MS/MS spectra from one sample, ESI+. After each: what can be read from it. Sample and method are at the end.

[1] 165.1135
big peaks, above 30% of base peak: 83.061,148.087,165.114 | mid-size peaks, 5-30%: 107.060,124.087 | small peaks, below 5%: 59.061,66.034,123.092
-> Ion formula C8H13N4+; adduct and structure open. Estimated probability 1.00. Retention 10.2 min.
Annotated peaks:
- m/z 59.061 C2H7N2+ (C6H6N2 lost)
- m/z 66.034 C4H4N+ (C4H9N3 lost)
- m/z 83.061 C4H7N2+ (C4H6N2 lost)
- m/z 107.060 C6H7N2+ (C2H6N2 lost)
- m/z 123.092 C7H11N2+ (CH2N2 lost)
- m/z 124.087 C6H10N3+ (C2H3N lost)
- m/z 148.087 C8H10N3+ (NH3 lost)
- m/z 165.114 C8H13N4+ precursor

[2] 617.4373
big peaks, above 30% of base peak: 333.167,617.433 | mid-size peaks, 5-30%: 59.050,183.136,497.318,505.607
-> No confident match or formula. Retention 7.6 min.

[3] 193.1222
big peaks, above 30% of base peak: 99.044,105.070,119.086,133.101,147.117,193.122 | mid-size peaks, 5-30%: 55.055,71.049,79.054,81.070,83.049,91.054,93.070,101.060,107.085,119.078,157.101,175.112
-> Ion formula C12H17O2+; adduct and structure open. Estimated probability 1.00. Retention 7.7 min.
Annotated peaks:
- m/z 55.055 C4H7+ (C8H10O2 lost)
- m/z 71.049 C4H7O+ (C8H10O lost)
- m/z 79.054 C6H7+ (C6H10O2 lost)
- m/z 81.070 C6H9+ (C6H8O2 lost)
- m/z 83.049 C5H7O+ (C7H10O lost)
- m/z 91.054 C7H7+ (C5H10O2 lost)
- m/z 93.070 C7H9+ (C5H8O2 lost)
- m/z 99.044 C5H7O2+ (C7H10 lost)
- m/z 101.060 C5H9O2+ (C7H8 lost)
- m/z 105.070 C8H9+ (C4H8O2 lost)
- m/z 107.085 C8H11+ (C4H6O2 lost)
- m/z 119.086 C9H11+ (C3H6O2 lost)
- m/z 133.101 C10H13+ (C2H4O2 lost)
- m/z 147.117 C11H15+ (CH2O2 lost)
- m/z 157.101 C12H13+ (2 H2O lost)
- m/z 175.112 C12H15O+ (H2O lost)
- m/z 193.122 C12H17O2+ precursor

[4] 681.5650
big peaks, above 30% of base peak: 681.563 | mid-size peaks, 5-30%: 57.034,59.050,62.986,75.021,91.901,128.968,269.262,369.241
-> No annotation. Retention 8.6 min.

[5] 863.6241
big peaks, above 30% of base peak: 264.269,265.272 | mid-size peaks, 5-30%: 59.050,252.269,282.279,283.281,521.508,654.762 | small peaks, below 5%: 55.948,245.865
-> Unassigned. Retention 7.6 min.

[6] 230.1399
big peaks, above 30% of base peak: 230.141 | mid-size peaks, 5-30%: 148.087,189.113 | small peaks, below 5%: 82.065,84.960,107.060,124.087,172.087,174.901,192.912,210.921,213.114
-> Ion formula probably C12H16N5+. Estimated probability 0.66. Retention 10.2 min.
Annotated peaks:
- m/z 82.065 C5H8N+ (C7H8N4 lost)
- m/z 107.060 C6H7N2+ (C6H9N3 lost)
- m/z 124.087 C6H10N3+ (C6H6N2 lost)
- m/z 148.087 C8H10N3+ (C4H6N2 lost)
- m/z 172.087 C10H10N3+ (C2H6N2 lost)
- m/z 189.113 C10H13N4+ (C2H3N lost)
- m/z 213.114 C12H13N4+ (NH3 lost)
- m/z 230.141 C12H16N5+ precursor

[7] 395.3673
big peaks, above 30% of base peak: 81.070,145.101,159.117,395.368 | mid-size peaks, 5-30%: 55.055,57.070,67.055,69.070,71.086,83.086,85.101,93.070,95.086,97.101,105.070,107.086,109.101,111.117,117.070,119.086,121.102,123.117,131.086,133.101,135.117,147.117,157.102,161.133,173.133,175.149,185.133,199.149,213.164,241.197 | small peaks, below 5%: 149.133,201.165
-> Ion formula C29H47+; adduct and structure open. Class: Steroids and steroid derivatives. Estimated probability 0.99. Retention 7.9 min.
Annotated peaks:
- m/z 55.055 C4H7+
- m/z 57.070 C4H9+
- m/z 67.055 C5H7+
- m/z 69.070 C5H9+
- m/z 71.086 C5H11+
- m/z 81.070 C6H9+
- m/z 83.086 C6H11+
- m/z 85.101 C6H13+
- m/z 93.070 C7H9+
- m/z 95.086 C7H11+
- m/z 97.101 C7H13+
- m/z 105.070 C8H9+
- m/z 107.086 C8H11+
- m/z 109.101 C8H13+
- m/z 111.117 C8H15+
- m/z 117.070 C9H9+
- m/z 119.086 C9H11+
- m/z 121.102 C9H13+
- m/z 123.117 C9H15+
- m/z 131.086 C10H11+
- m/z 133.101 C10H13+
- m/z 135.117 C10H15+
- m/z 145.101 C11H13+
- m/z 147.117 C11H15+
- m/z 149.133 C11H17+
- m/z 157.102 C12H13+
- m/z 159.117 C12H15+
- m/z 161.133 C12H17+
- m/z 173.133 C13H17+
- m/z 175.149 C13H19+
- m/z 185.133 C14H17+
- m/z 199.149 C15H19+ (C14H28 lost)
- m/z 201.165 C15H21+ (C14H26 lost)
- m/z 213.164 C16H21+ (C13H26 lost)
- m/z 395.368 C29H47+ precursor

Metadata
Species: Homo sapiens
MS platform: Q Exactive
Preparation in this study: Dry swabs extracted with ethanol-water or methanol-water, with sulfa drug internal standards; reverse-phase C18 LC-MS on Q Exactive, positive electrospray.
Material: feces swab
Time: day 23
Clinical group: Staphylococcus aureus device infection
Method: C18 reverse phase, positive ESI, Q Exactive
Treatment: bacteriophage therapy with antibiotics
Extract: ethanol-water (9:1)
Dataset: Bacteriophage
